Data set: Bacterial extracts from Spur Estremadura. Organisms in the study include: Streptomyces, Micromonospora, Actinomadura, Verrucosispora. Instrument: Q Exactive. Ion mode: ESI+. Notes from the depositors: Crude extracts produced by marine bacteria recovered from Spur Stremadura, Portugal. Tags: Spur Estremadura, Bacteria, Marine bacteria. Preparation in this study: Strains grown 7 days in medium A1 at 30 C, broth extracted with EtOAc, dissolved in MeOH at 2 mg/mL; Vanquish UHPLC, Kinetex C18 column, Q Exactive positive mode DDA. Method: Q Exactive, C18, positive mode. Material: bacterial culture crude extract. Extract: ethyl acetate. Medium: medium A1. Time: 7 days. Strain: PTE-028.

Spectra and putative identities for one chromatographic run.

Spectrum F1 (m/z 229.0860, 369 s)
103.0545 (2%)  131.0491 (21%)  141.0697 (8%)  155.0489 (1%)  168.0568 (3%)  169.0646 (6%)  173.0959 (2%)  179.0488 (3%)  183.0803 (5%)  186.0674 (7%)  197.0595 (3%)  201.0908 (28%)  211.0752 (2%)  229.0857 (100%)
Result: Putatively Desmethoxyyangonin (C14H12O3, [M+H]+): COc1cc(C=Cc2ccccc2)oc(=O)c1.
Peak assignments: 103.0545 C8H7+ from *C=Cc1ccccc1; 131.0491 C9H7O+; 141.0697 C11H9+; 155.0489 C11H7O+; 169.0646 C12H9O+; 173.0959 C12H13O+; 179.0488 C13H7O+; 183.0803 C13H11O+; 186.0674 C12H10O2+•; 197.0595 C13H9O2+; 201.0908 C13H13O2+; 211.0752 C14H11O2+; 229.0857 C14H13O3+ (precursor)

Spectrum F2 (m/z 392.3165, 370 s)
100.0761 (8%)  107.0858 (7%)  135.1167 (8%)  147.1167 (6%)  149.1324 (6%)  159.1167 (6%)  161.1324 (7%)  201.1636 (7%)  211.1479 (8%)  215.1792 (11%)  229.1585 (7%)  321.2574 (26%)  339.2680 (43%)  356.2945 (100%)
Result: Formula only (level 4): ion C24H42NO3+; adduct uncertain.
Peak assignments: 100.0761 C5H10NO+; 107.0858 C8H11+; 135.1167 C10H15+; 147.1167 C11H15+; 149.1324 C11H17+; 159.1167 C12H15+; 161.1324 C12H17+; 201.1636 C15H21+; 211.1479 C16H19+; 215.1792 C16H23+; 321.2574 C24H33+; 339.2680 C24H35O+; 356.2945 C24H38NO+

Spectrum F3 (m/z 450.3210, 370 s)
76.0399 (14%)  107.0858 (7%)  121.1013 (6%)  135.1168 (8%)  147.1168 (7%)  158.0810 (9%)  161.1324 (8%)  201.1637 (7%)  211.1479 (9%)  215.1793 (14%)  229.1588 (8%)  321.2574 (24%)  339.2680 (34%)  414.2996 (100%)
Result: [M+H]+ of C26H43NO5: Glycoursodeoxycholic acid, CC(CCC(=O)NCC(=O)O)C1CCC2C3C(O)CC4CC(O)CCC4(C)C3CCC12C, or an isomer much like it. Class: Steroids and steroid derivatives. Confidence 0.98.
Peak assignments: 76.0399 C2H6NO2+; 107.0858 C8H11+; 121.1013 C9H13+; 135.1168 C10H15+; 147.1168 C11H15+; 158.0810 C7H12NO3+; 161.1324 C12H17+; 201.1637 C15H21+; 211.1479 C16H19+; 215.1793 C16H23+; 229.1588 C16H21O+; 321.2574 C24H33+; 339.2680 C24H35O+; 414.2996 C26H40NO3+
Possible structures for C26H43NO5 [M+H]+ (probability): glycodeoxycholic acid, CC(CCC(=O)NCC(=O)O)C1CCC2C3CCC4CC(O)CCC4(C)C3CC(O)C12C: 30%; Glycoursodeoxycholic acid, CC(CCC(=O)NCC(=O)O)C1CCC2C3C(O)CC4CC(O)CCC4(C)C3CCC12C: 11%; not listed: 59%

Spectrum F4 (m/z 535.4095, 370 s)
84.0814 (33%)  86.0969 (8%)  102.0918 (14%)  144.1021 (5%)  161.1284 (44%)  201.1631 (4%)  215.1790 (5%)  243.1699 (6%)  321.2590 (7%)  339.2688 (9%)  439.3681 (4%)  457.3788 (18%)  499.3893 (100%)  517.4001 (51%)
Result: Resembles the [M+H]+ spectrum of a known compound (CC(CCC(=O)OCC(C)(C)N)C1CCC2C3CC(O)C4CC(O)CCC4(C)C3CCC12C, m/z 464.3734); the precursor differs by +C3H5NO. Likely C31H54N2O5, observed as [M+H]+. The formula is firmer than the structure.
Peak assignments: 161.1284 C7H17N2O2+; 201.1631 C15H21+; 215.1790 C16H23+; 243.1699 C12H23N2O3+; 499.3893 C31H51N2O3+; 517.4001 C31H53N2O4+

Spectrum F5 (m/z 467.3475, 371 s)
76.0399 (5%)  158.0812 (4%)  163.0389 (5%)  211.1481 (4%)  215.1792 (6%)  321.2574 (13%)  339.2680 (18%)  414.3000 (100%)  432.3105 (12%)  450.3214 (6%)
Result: [M+NH4]+ of C26H43NO5: Glycoursodeoxycholic acid, CC(CCC(=O)NCC(=O)O)C1CCC2C3C(O)CC4CC(O)CCC4(C)C3CCC12C, or an isomer much like it. Class: Steroids and steroid derivatives. Confidence 0.92.
Peak assignments: 76.0399 C2H6NO2+; 158.0812 C7H12NO3+; 163.0389 C9H7O3+; 211.1481 C16H19+; 215.1792 C16H23+; 321.2574 C24H33+; 339.2680 C24H35O+; 414.3000 C26H40NO3+; 432.3105 C26H42NO4+; 450.3214 C26H44NO5+
Possible structures for C26H43NO5 [M+NH4]+ (probability): Glycoursodeoxycholic acid, CC(CCC(=O)NCC(=O)O)C1CCC2C3C(O)CC4CC(O)CCC4(C)C3CCC12C: 29%; glycodeoxycholic acid, CC(CCC(=O)NCC(=O)O)C1CCC2C3CCC4CC(O)CCC4(C)C3CC(O)C12C: 12%; Glycohyodeoxycholic acid, CC(CCC(=O)NCC(=O)O)C1CCC2C3CC(O)C4CC(O)CCC4(C)C3CCC12C: 6%; not listed: 53%

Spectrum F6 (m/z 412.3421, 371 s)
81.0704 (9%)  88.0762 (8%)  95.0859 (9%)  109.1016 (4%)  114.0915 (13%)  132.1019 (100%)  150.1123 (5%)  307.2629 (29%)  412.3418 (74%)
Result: Composition C24H46NO4+; not identified further. Class: Fatty Acyls. Confidence 1.00.
Peak assignments: 81.0704 C6H9+; 88.0762 C4H10NO+; 95.0859 C7H11+; 109.1016 C8H13+; 114.0915 C6H12NO+; 132.1019 C6H14NO2+; 150.1123 C6H16NO3+; 307.2629 C20H35O2+; 412.3418 C24H46NO4+ (precursor)

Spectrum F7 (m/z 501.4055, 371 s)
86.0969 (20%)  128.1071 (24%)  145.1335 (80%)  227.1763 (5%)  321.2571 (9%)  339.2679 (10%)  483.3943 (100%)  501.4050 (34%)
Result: Level 3: related to the [M+H]+ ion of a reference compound, CC(=O)NCCCCCNC1CCC2(C)C(C1)CC(O)C1C2CCC2(C)C(C(C)CCC(=O)O)CCC12, with -H2O (-18.0106 Da). That gives C31H53N2O3+. Most simply water lost: an anhydro form, or an in-source dehydration ion of the same compound, position undetermined. The scaffold is a hypothesis.
Peak assignments: 86.0969 C5H12N+; 128.1071 C7H14NO+; 145.1335 C7H17N2O+; 339.2679 C24H35O+; 483.3943 C31H51N2O2+; 501.4050 C31H53N2O3+ (precursor)

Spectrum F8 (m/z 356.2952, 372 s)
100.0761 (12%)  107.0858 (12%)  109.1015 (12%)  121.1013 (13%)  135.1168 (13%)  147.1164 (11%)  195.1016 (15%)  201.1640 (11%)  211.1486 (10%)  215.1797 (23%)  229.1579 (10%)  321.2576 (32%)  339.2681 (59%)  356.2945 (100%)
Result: Composition C24H38NO+; not identified further. Class: Steroids and steroid derivatives. Confidence 0.96. Co-elutes with F2, which gives this ion as a fragment: possibly formed in the source.
Peak assignments: 100.0761 C5H10NO+; 107.0858 C8H11+; 109.1015 C8H13+; 121.1013 C9H13+; 135.1168 C10H15+; 147.1164 C11H15+; 201.1640 C15H21+; 211.1486 C16H19+; 215.1797 C16H23+; 229.1579 C16H21O+; 321.2576 C24H33+; 339.2681 C24H35O+; 356.2945 C24H38NO+ (precursor)

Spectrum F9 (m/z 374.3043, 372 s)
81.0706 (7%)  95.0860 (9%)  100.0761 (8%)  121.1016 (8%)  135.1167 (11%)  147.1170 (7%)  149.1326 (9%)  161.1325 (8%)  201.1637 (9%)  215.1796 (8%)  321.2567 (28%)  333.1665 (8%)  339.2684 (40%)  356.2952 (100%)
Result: Tentative composition C24H40NO2+. Confidence 0.70.
Peak assignments: 81.0706 C6H9+; 95.0860 C7H11+; 100.0761 C5H10NO+; 121.1016 C9H13+; 135.1167 C10H15+; 147.1170 C11H15+; 149.1326 C11H17+; 161.1325 C12H17+; 201.1637 C15H21+; 215.1796 C16H23+; 321.2567 C24H33+; 339.2684 C24H35O+; 356.2952 C24H38NO+

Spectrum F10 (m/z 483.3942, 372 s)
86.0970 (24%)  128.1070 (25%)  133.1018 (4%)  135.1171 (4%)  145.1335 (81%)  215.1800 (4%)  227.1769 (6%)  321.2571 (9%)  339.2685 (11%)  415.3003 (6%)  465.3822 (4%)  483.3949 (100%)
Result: Tentative composition C31H51N2O2+. Confidence 0.80. Possibly an in-source product of F7.
Peak assignments: 86.0970 C5H12N+; 128.1070 C7H14NO+; 133.1018 C10H13+; 135.1171 C10H15+; 145.1335 C7H17N2O+; 215.1800 C16H23+; 321.2571 C24H33+; 339.2685 C24H35O+; 465.3822 C31H49N2O+; 483.3949 C31H51N2O2+ (precursor)

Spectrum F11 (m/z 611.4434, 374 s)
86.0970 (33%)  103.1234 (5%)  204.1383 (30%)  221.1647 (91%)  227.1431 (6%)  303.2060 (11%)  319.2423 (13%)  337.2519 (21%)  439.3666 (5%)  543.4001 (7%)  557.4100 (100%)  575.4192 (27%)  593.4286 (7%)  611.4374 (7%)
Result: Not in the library, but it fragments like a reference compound (CC(CCC(=O)Oc1cccc(N2CCNCC2)c1)C1CCC2C3C(O)CC4CC(O)CCC4(C)C3CC(O)C12C) offset by +42.0470 = +C3H6. Ion C37H59N2O5+, neutral C37H58N2O5. Treat the relationship as a lead only.
Peak assignments: 221.1647 C13H21N2O+; 227.1431 C16H19O+; 303.2060 C18H27N2O2+; 319.2423 C24H31+; 337.2519 C24H33O+; 557.4100 C37H53N2O2+; 575.4192 C37H55N2O3+; 593.4286 C37H57N2O4+; 611.4374 C37H59N2O5+ (precursor)

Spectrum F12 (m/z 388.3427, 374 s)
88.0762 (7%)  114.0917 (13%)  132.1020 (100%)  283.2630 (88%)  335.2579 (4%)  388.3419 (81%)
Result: Likely formula C22H45NO4 ([M+H]+, ion C22H46NO4+). Confidence 0.99.
Peak assignments: 88.0762 C4H10NO+; 114.0917 C6H12NO+; 132.1020 C6H14NO2+; 283.2630 C18H35O2+; 388.3419 C22H46NO4+ (precursor)
Possible structures for C22H45NO4 [M+H]+ (probability): 2-[bis(2-hydroxyethyl)amino]ethyl hexadecanoate, CCCCCCCCCCCCCCCC(=O)OCCN(CCO)CCO: 43%; not listed: 57%
